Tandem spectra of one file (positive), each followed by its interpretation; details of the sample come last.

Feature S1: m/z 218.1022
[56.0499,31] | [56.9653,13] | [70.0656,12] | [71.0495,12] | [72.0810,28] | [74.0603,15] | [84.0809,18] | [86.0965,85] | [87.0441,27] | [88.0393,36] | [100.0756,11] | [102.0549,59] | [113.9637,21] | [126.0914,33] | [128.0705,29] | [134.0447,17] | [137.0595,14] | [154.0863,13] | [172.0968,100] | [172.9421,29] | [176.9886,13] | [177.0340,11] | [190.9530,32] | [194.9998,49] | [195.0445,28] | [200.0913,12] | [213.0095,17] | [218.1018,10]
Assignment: Likely formula C9H15NO5 ([M+H]+, ion C9H16NO5+). Eluted at 1.1 min.
Fragment ions: 56.0499 C3H6N+ (loss of C6H10O5); 70.0656 C4H8N+ (loss of C5H8O5); 71.0495 C4H7O+ (loss of C5H9NO4); 72.0810 C4H10N+ (loss of C5H6O5); 74.0603 C3H8NO+ (loss of C6H8O4); 84.0809 C5H10N+ (loss of C4H6O5); 86.0965 C5H12N+ (loss of C4H4O5); 87.0441 C4H7O2+ (loss of C5H9NO3); 88.0393 C3H6NO2+ (loss of C6H10O3); 100.0756 C5H10NO+ (loss of C4H6O4); 102.0549 C4H8NO2+ (loss of C5H8O3); 126.0914 C7H12NO+ (loss of C2H4O4); 128.0705 C6H10NO2+ (loss of C3H6O3); 134.0447 C4H8NO4+ (loss of C5H8O); 137.0595 C8H9O2+ (loss of CH7NO3); 154.0863 C8H12NO2+ (loss of CH2O2 + H2O); 172.0968 C8H14NO3+ (loss of CH2O2); 200.0913 C9H14NO4+ (loss of H2O); 218.1018 precursor

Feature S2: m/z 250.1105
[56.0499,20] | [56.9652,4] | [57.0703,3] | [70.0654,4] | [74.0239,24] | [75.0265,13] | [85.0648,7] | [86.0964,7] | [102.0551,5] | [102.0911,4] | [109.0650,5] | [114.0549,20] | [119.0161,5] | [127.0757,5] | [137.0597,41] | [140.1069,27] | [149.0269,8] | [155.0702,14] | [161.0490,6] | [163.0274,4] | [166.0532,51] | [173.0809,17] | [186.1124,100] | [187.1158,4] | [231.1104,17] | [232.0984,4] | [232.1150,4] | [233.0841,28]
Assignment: Likely formula C10H19NO4S ([M+H]+, ion C10H20NO4S+). Class: Carboxylic acids and derivatives. Eluted at 1.2 min.
Fragment ions: 56.0499 C3H6N+ (loss of C7H14O4S); 74.0239 C2H4NO2+ (loss of C8H16O2S); 75.0265 C3H7S+ (loss of C7H13NO4); 85.0648 C5H9O+ (loss of C5H11NO3S); 86.0964 C5H12N+ (loss of C5H8O4S); 102.0551 C4H8NO2+ (loss of C6H12O2S); 109.0650 C7H9O+ (loss of C3H11NO3S); 114.0549 C5H8NO2+ (loss of C5H12O2S); 119.0161 C4H7O2S+ (loss of C6H13NO2); 127.0757 C7H11O2+ (loss of C3H9NO2S); 137.0597 C8H9O2+ (loss of C2H11NO2S); 140.1069 C8H14NO+ (loss of C2H6O3S); 149.0269 C5H9O3S+ (loss of C5H11NO); 155.0702 C8H11O3+ (loss of C2H9NOS); 166.0532 C5H12NO3S+ (loss of C5H8O); 173.0809 C8H13O4+ (loss of C2H7NS); 186.1124 C9H16NO3+ (loss of CH4OS); 233.0841 C10H17O4S+ (loss of NH3)

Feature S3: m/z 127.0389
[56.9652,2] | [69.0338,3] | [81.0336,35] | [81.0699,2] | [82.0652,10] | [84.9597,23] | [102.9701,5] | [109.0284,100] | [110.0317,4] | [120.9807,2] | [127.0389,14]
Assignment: Ion formula C6H7O3+; adduct and structure open. Eluted at 1.2 min.
Fragment ions: 81.0336 C5H5O+ (loss of CH2O2); 109.0284 C6H5O2+ (loss of H2O); 127.0389 precursor

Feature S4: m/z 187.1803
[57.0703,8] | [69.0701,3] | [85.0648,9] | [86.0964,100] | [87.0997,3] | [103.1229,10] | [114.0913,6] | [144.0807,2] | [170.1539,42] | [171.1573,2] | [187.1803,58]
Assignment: Ion formula C10H23N2O+; adduct and structure open. Eluted at 1.2 min.
Fragment ions: 57.0703 C4H9+ (loss of C6H14N2O); 85.0648 C5H9O+ (loss of C5H14N2); 86.0964 C5H12N+ (loss of C5H11NO); 103.1229 C5H15N2+ (loss of C5H8O); 114.0913 C6H12NO+ (loss of C4H11N); 170.1539 C10H20NO+ (loss of NH3); 187.1803 precursor

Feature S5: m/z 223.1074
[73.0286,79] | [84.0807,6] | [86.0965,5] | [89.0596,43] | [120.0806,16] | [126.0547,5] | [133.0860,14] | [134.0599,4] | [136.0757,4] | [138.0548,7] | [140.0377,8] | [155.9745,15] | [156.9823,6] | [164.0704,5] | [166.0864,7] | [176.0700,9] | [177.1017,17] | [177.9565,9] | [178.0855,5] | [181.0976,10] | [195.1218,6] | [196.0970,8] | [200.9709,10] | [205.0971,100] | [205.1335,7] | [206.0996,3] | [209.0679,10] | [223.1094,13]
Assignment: Likely formula C11H14N2O3 ([M+H]+, ion C11H15N2O3+). Eluted at 1.2 min.
Possible structures for C11H14N2O3 [M+H]+ (probability): Glycyl-phenylalanine, NCC(=O)NC(Cc1ccccc1)C(=O)O 46%; something else 54%
Fragment ions: 73.0286 C3H5O2+ (loss of C8H10N2O); 84.0807 C5H10N+ (loss of C6H5NO3); 86.0965 C5H12N+ (loss of C6H3NO3); 120.0806 C8H10N+ (loss of C3H5NO3); 126.0547 C6H8NO2+ (loss of C5H7NO); 134.0599 C8H8NO+ (loss of C3H7NO2); 136.0757 C8H10NO+ (loss of C3H5NO2); 138.0548 C7H8NO2+ (loss of C4H7NO); 164.0704 C9H10NO2+ (loss of C2H5NO); 166.0864 C9H12NO2+ (loss of C2H3NO); 176.0700 C10H10NO2+ (loss of CH5NO); 177.1017 C10H13N2O+ (loss of CH2O2); 178.0855 C10H12NO2+ (loss of CH3NO); 181.0976 C9H13N2O2+ (loss of C2H2O); 196.0970 C10H14NO3+ (loss of HCN); 205.0971 C11H13N2O2+ (loss of H2O); 223.1094 precursor

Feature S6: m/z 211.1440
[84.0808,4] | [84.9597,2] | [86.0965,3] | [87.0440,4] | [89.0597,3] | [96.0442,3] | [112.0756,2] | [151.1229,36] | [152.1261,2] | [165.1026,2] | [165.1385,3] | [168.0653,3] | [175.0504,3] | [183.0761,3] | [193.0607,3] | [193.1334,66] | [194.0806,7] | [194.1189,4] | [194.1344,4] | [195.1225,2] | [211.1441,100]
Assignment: Ion formula C11H19N2O2+; adduct and structure open. Eluted at 1.2 min.
Fragment ions: 84.0808 C5H10N+ (loss of C6H9NO2); 86.0965 C5H12N+ (loss of C6H7NO2); 87.0440 C4H7O2+ (loss of C7H12N2); 96.0442 C5H6NO+ (loss of C6H13NO); 151.1229 C9H15N2+ (loss of C2H4O2); 165.1385 C10H17N2+ (loss of CH2O2); 193.1334 C11H17N2O+ (loss of H2O); 211.1441 precursor

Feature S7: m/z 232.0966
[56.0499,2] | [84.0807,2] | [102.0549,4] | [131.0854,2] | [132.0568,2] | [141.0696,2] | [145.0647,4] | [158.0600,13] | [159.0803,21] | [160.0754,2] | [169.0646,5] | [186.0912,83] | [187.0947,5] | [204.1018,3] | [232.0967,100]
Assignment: Ion formula C13H14NO3+; adduct and structure open. Eluted at 1.2 min.
Fragment ions: 102.0549 C4H8NO2+ (loss of C9H6O); 145.0647 C10H9O+ (loss of C3H5NO2); 158.0600 C10H8NO+ (loss of C3H6O2); 159.0803 C11H11O+ (loss of C2H3NO2); 169.0646 C12H9O+ (loss of CH5NO2); 186.0912 C12H12NO+ (loss of CH2O2); 232.0967 precursor

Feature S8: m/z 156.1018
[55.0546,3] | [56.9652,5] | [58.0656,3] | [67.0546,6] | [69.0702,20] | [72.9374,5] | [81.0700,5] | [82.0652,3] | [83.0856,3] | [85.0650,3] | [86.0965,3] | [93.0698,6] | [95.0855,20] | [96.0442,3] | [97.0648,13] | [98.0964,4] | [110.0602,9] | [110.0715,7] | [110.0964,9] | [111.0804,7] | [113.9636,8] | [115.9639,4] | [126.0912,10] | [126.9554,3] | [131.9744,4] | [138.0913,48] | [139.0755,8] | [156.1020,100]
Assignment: Ion formula C8H14NO2+; adduct and structure open. Eluted at 1.2 min.
Fragment ions: 55.0546 C4H7+ (loss of C4H7NO2); 58.0656 C3H8N+ (loss of C5H6O2); 67.0546 C5H7+ (loss of C3H7NO2); 69.0702 C5H9+ (loss of C3H5NO2); 81.0700 C6H9+ (loss of C2H5NO2); 82.0652 C5H8N+ (loss of C3H6O2); 83.0856 C6H11+ (loss of C2H3NO2); 85.0650 C5H9O+ (loss of C3H5NO); 86.0965 C5H12N+ (loss of C3H2O2); 93.0698 C7H9+ (loss of CH5NO2); 95.0855 C7H11+ (loss of CH3NO2); 96.0442 C5H6NO+ (loss of C3H8O); 97.0648 C6H9O+ (loss of C2H5NO); 98.0964 C6H12N+ (loss of C2H2O2); 110.0602 C6H8NO+ (loss of C2H6O); 110.0964 C7H12N+ (loss of CH2O2); 111.0804 C7H11O+ (loss of CH3NO); 126.0912 C7H12NO+ (loss of CH2O); 138.0913 C8H12NO+ (loss of H2O); 139.0755 C8H11O2+ (loss of NH3); 156.1020 precursor

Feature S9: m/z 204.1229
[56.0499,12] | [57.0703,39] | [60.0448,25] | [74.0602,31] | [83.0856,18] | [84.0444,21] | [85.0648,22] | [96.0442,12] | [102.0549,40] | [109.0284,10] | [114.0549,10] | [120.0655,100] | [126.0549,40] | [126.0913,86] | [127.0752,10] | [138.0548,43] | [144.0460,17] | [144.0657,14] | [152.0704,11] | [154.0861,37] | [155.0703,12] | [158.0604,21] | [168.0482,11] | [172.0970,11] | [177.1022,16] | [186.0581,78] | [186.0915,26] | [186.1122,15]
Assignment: Ion formula C9H18NO4+; adduct and structure open. Eluted at 1.2 min.
Fragment ions: 56.0499 C3H6N+ (loss of C6H12O4); 57.0703 C4H9+ (loss of C5H9NO4); 60.0448 C2H6NO+ (loss of C7H12O3); 74.0602 C3H8NO+ (loss of C6H10O3); 83.0856 C6H11+ (loss of C3H7NO4); 84.0444 C4H6NO+ (loss of C5H12O3); 85.0648 C5H9O+ (loss of C4H9NO3); 96.0442 C5H6NO+ (loss of C4H12O3); 102.0549 C4H8NO2+ (loss of C5H10O2); 109.0284 C6H5O2+ (loss of C3H13NO2); 114.0549 C5H8NO2+ (loss of C4H10O2); 120.0655 C4H10NO3+ (loss of C5H8O); 126.0549 C6H8NO2+ (loss of C3H10O2); 126.0913 C7H12NO+ (loss of C2H6O3); 127.0752 C7H11O2+ (loss of C2H7NO2); 138.0548 C7H8NO2+ (loss of C2H10O2); 144.0657 C6H10NO3+ (loss of C3H8O); 152.0704 C8H10NO2+ (loss of CH8O2); 154.0861 C8H12NO2+ (loss of CH6O2); 155.0703 C8H11O3+ (loss of CH7NO); 172.0970 C8H14NO3+ (loss of CH4O); 186.1122 C9H16NO3+ (loss of H2O)

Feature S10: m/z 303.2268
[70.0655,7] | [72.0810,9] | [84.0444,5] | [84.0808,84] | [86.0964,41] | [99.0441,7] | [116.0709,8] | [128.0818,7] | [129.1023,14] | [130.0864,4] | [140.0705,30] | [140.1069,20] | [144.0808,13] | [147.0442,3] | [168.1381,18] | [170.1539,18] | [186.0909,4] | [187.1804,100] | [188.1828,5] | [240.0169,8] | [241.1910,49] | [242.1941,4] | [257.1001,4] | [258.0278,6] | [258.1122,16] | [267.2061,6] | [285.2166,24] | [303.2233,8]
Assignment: Likely formula C15H30N2O4 ([M+H]+, ion C15H31N2O4+). Eluted at 1.3 min.
Fragment ions: 70.0655 C4H8N+; 72.0810 C4H10N+; 84.0444 C4H6NO+; 84.0808 C5H10N+; 86.0964 C5H12N+; 99.0441 C5H7O2+; 116.0709 C5H10NO2+ (loss of C10H21NO2); 129.1023 C6H13N2O+ (loss of C9H18O3); 130.0864 C6H12NO2+ (loss of C9H19NO2); 140.0705 C7H10NO2+ (loss of C8H21NO2); 140.1069 C8H14NO+ (loss of C7H17NO3); 144.0808 C10H10N+ (loss of C5H21NO4); 168.1381 C10H18NO+ (loss of C5H13NO3); 170.1539 C10H20NO+ (loss of C5H11NO3); 187.1804 C10H23N2O+ (loss of C5H8O3); 241.1910 C13H25N2O2+ (loss of C2H6O2); 267.2061 C15H27N2O2+ (loss of 2 H2O); 285.2166 C15H29N2O3+ (loss of H2O)

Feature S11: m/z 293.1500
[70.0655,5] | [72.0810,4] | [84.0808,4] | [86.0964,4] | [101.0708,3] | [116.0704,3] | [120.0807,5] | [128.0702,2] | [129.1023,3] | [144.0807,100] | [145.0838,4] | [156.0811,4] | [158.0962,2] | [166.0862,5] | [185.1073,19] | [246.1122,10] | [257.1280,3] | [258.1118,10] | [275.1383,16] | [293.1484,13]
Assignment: Likely formula C15H20N2O4 ([M+H]+, ion C15H21N2O4+). Eluted at 1.3 min.
Possible structures for C15H20N2O4 [M+H]+ (probability): 2-[2-(1H-indol-3-yl)ethylamino]oxane-3,4,5-triol, OC1COC(NCCc2c[nH]c3ccccc23)C(O)C1O 8%; OCC(O)C(O)C(O)C1NCCc2c1[nH]c1ccccc21 (in silico) 8%; something else 84%
Fragment ions: 70.0655 C4H8N+; 72.0810 C4H10N+; 120.0807 C8H10N+ (loss of C7H11NO4); 144.0807 C10H10N+ (loss of C5H11NO4); 156.0811 C11H10N+ (loss of C4H11NO4); 166.0862 C9H12NO2+ (loss of C6H9NO2); 185.1073 C12H13N2+ (loss of C3H8O4); 246.1122 C14H16NO3+ (loss of CH5NO); 258.1118 C15H16NO3+ (loss of H2O + NH3); 275.1383 C15H19N2O3+ (loss of H2O); 293.1484 precursor

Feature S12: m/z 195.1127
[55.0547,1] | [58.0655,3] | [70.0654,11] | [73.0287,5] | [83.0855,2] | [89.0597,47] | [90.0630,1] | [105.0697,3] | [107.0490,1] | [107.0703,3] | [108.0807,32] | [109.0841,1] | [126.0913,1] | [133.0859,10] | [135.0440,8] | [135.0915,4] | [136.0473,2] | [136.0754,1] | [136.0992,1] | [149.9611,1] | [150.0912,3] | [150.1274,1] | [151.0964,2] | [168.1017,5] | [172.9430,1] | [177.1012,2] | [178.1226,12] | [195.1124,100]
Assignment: Ion formula C10H15N2O2+; adduct and structure open. Eluted at 1.3 min.
Fragment ions: 58.0655 C3H8N+ (loss of C7H7NO2); 70.0654 C4H8N+ (loss of C6H7NO2); 73.0287 C3H5O2+ (loss of C7H10N2); 105.0697 C8H9+ (loss of C2H6N2O2); 108.0807 C7H10N+ (loss of C3H5NO2); 135.0440 C8H7O2+ (loss of C2H8N2); 135.0915 C8H11N2+ (loss of C2H4O2); 150.0912 C9H12NO+ (loss of CH3NO); 168.1017 C9H14NO2+ (loss of HCN); 195.1124 precursor

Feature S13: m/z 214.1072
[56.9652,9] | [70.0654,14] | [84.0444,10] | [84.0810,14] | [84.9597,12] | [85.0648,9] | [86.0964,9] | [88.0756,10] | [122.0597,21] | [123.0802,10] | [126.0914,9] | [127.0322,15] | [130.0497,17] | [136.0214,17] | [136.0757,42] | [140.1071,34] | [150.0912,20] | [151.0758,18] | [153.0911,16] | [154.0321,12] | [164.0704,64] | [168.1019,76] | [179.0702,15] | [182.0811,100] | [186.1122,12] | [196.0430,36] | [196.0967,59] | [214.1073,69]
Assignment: Likely formula C10H15NO4 ([M+H]+, ion C10H16NO4+). Eluted at 1.3 min.
Possible structures for C10H15NO4 [M+H]+ (probability): kainic acid, C=C(C)C1CNC(C(=O)O)C1CC(=O)O 17%; something else 83%
Fragment ions: 70.0654 C4H8N+ (loss of C6H8O4); 84.0444 C4H6NO+ (loss of C6H10O3); 84.0810 C5H10N+ (loss of C5H6O4); 85.0648 C5H9O+ (loss of C5H7NO3); 86.0964 C5H12N+ (loss of C5H4O4); 88.0756 C4H10NO+ (loss of C6H6O3); 122.0597 C7H8NO+ (loss of C3H8O3); 123.0802 C8H11O+ (loss of C2H5NO3); 126.0914 C7H12NO+ (loss of C3H4O3); 130.0497 C5H8NO3+ (loss of C5H8O); 136.0757 C8H10NO+ (loss of C2H6O3); 140.1071 C8H14NO+ (loss of C2H2O3); 150.0912 C9H12NO+ (loss of CH2O2 + H2O); 151.0758 C9H11O2+ (loss of CH5NO2); 153.0911 C9H13O2+ (loss of CH3NO2); 164.0704 C9H10NO2+ (loss of CH6O2); 168.1019 C9H14NO2+ (loss of CH2O2); 179.0702 C10H11O3+ (loss of H2O + NH3); 182.0811 C9H12NO3+ (loss of CH4O); 186.1122 C9H16NO3+ (loss of CO); 196.0967 C10H14NO3+ (loss of H2O); 214.1073 precursor

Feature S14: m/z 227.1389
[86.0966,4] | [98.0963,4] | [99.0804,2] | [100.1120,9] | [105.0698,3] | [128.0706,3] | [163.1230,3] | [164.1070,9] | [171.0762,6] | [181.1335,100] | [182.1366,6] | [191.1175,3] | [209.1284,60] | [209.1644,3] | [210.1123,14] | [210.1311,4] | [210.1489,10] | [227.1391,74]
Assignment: Likely formula C11H18N2O3 ([M+H]+, ion C11H19N2O3+). Eluted at 1.3 min.
Fragment ions: 86.0966 C5H12N+ (loss of C6H7NO3); 98.0963 C6H12N+ (loss of C5H7NO3); 100.1120 C6H14N+ (loss of C5H5NO3); 164.1070 C10H14NO+ (loss of CH5NO2); 171.0762 C7H11N2O3+ (loss of C4H8); 181.1335 C10H17N2O+ (loss of CH2O2); 209.1284 C11H17N2O2+ (loss of H2O); 210.1123 C11H16NO3+ (loss of NH3); 227.1391 precursor

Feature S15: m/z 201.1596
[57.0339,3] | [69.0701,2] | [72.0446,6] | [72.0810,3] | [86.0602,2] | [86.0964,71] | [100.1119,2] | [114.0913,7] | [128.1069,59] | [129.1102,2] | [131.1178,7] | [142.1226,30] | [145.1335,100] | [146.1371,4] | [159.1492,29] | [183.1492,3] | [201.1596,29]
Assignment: [M+H]+ of C10H20N2O2; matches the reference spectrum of C(C)(=O)NCCCCCNC(=O)CC. Eluted at 1.3 min.
Fragment ions: 57.0339 C3H5O+ (loss of C7H16N2O); 69.0701 C5H9+ (loss of C5H12N2O2); 72.0446 C3H6NO+ (loss of C7H15NO); 72.0810 C4H10N+ (loss of C6H11NO2); 86.0602 C4H8NO+ (loss of C6H13NO); 86.0964 C5H12N+ (loss of C5H9NO2); 114.0913 C6H12NO+ (loss of C4H9NO); 128.1069 C7H14NO+ (loss of C3H7NO); 131.1178 C6H15N2O+ (loss of C4H6O); 142.1226 C8H16NO+ (*CCCCCNC(=O)CC); 145.1335 C7H17N2O+ (*NCCCCCNC(C)=O); 159.1492 C8H19N2O+ (loss of C2H2O); 183.1492 C10H19N2O+ (loss of H2O); 201.1596 precursor

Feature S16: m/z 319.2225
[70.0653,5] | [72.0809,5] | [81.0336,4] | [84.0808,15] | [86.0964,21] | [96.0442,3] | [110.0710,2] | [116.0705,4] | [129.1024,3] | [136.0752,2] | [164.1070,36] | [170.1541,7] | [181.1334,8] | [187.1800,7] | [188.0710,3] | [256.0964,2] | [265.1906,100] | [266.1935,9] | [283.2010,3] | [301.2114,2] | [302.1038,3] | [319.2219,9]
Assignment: Formula C15H30N2O5 ([M+H]+), rings plus double bonds: 2. No structure assigned. Eluted at 1.3 min.
Fragment ions: 70.0653 C4H8N+; 72.0809 C4H10N+; 84.0808 C5H10N+; 86.0964 C5H12N+; 164.1070 C10H14NO+ (loss of C5H17NO4); 170.1541 C10H20NO+ (loss of C5H11NO4); 187.1800 C10H23N2O+ (loss of C5H8O4); 265.1906 C15H25N2O2+ (loss of 3 H2O); 319.2219 precursor

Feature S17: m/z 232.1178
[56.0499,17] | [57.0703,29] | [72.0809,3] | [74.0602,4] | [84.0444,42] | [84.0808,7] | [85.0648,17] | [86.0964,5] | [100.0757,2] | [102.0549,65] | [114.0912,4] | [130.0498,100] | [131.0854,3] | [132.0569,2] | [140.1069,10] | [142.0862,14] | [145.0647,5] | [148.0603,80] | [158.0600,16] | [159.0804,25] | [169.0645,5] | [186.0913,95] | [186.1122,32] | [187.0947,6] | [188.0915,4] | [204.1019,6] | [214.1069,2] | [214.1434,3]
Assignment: Likely formula C10H17NO5 ([M+H]+, ion C10H18NO5+). Class: Carboxylic acids and derivatives. Eluted at 1.3 min.
Possible structures for C10H17NO5 [M+H]+ (probability): CC(C)CC(=O)NC(CCC(=O)O)C(=O)O 21%; Glu-C5:0, CCCCC(=O)NC(CCC(=O)O)C(=O)O (in silico) 5%; something else 74%
Fragment ions: 56.0499 C3H6N+ (loss of C7H12O5); 57.0703 C4H9+ (loss of C6H9NO5); 74.0602 C3H8NO+ (loss of C7H10O4); 84.0444 C4H6NO+ (loss of C6H12O4); 84.0808 C5H10N+ (loss of C5H8O5); 85.0648 C5H9O+ (loss of C5H9NO4); 86.0964 C5H12N+ (loss of C5H6O5); 102.0549 C4H8NO2+ (loss of C6H10O3); 130.0498 C5H8NO3+ (loss of C5H10O2); 140.1069 C8H14NO+ (loss of C2H4O4); 142.0862 C7H12NO2+ (loss of C3H6O3); 148.0603 C5H10NO4+ (loss of C5H8O); 186.1122 C9H16NO3+ (loss of CH2O2); 188.0915 C8H14NO4+ (loss of C2H4O)

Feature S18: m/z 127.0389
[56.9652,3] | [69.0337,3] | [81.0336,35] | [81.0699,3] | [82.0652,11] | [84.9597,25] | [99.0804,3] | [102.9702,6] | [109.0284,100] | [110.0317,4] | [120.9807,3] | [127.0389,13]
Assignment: Ion formula C6H7O3+; adduct and structure open. Eluted at 1.4 min.
Fragment ions: 81.0336 C5H5O+ (loss of CH2O2); 109.0284 C6H5O2+ (loss of H2O); 127.0389 precursor

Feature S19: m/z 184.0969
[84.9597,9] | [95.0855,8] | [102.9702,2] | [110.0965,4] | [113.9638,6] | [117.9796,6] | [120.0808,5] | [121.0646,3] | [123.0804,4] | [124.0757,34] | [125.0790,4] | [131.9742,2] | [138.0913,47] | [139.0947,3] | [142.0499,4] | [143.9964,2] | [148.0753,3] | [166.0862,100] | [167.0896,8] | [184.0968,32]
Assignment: Likely formula C9H13NO3 ([M+H]+, ion C9H14NO3+). Eluted at 1.4 min.
Fragment ions: 95.0855 C7H11+ (loss of C2H3NO3); 120.0808 C8H10N+ (loss of CH2O2 + H2O); 124.0757 C7H10NO+ (loss of C2H4O2); 138.0913 C8H12NO+ (loss of CH2O2); 142.0499 C6H8NO3+ (loss of C3H6); 166.0862 C9H12NO2+ (loss of H2O); 184.0968 precursor

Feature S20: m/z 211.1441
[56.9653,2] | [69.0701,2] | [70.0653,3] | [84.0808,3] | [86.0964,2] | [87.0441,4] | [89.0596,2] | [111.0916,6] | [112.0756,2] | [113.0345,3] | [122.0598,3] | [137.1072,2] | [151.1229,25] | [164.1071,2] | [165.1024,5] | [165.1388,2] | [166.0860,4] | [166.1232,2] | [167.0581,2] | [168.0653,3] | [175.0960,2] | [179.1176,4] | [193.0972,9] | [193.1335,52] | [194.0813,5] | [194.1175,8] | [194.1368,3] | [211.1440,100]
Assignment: Ion formula C11H19N2O2+; adduct and structure open. Eluted at 1.4 min.
Fragment ions: 70.0653 C4H8N+ (loss of C7H11NO2); 84.0808 C5H10N+ (loss of C6H9NO2); 87.0441 C4H7O2+ (loss of C7H12N2); 111.0916 C6H11N2+ (loss of C5H8O2); 112.0756 C6H10NO+ (loss of C5H9NO); 113.0345 C4H5N2O2+ (loss of C7H14); 122.0598 C7H8NO+ (loss of C4H11NO); 137.1072 C8H13N2+ (loss of C3H6O2); 151.1229 C9H15N2+ (loss of C2H4O2); 165.1024 C9H13N2O+ (loss of C2H6O); 166.0860 C9H12NO2+ (loss of C2H7N); 179.1176 C10H15N2O+ (loss of CH4O); 193.1335 C11H17N2O+ (loss of H2O); 194.1175 C11H16NO2+ (loss of NH3); 211.1440 precursor

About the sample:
Source given for the study: environmental samples
Mass spectrometer: Q Exactive
Study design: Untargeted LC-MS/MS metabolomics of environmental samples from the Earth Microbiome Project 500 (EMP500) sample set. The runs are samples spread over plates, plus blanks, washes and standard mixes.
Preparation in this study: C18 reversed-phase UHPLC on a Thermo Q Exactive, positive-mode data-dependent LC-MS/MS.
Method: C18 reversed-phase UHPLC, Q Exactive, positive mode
Dataset: EMP 500 Metabolomics
Keywords: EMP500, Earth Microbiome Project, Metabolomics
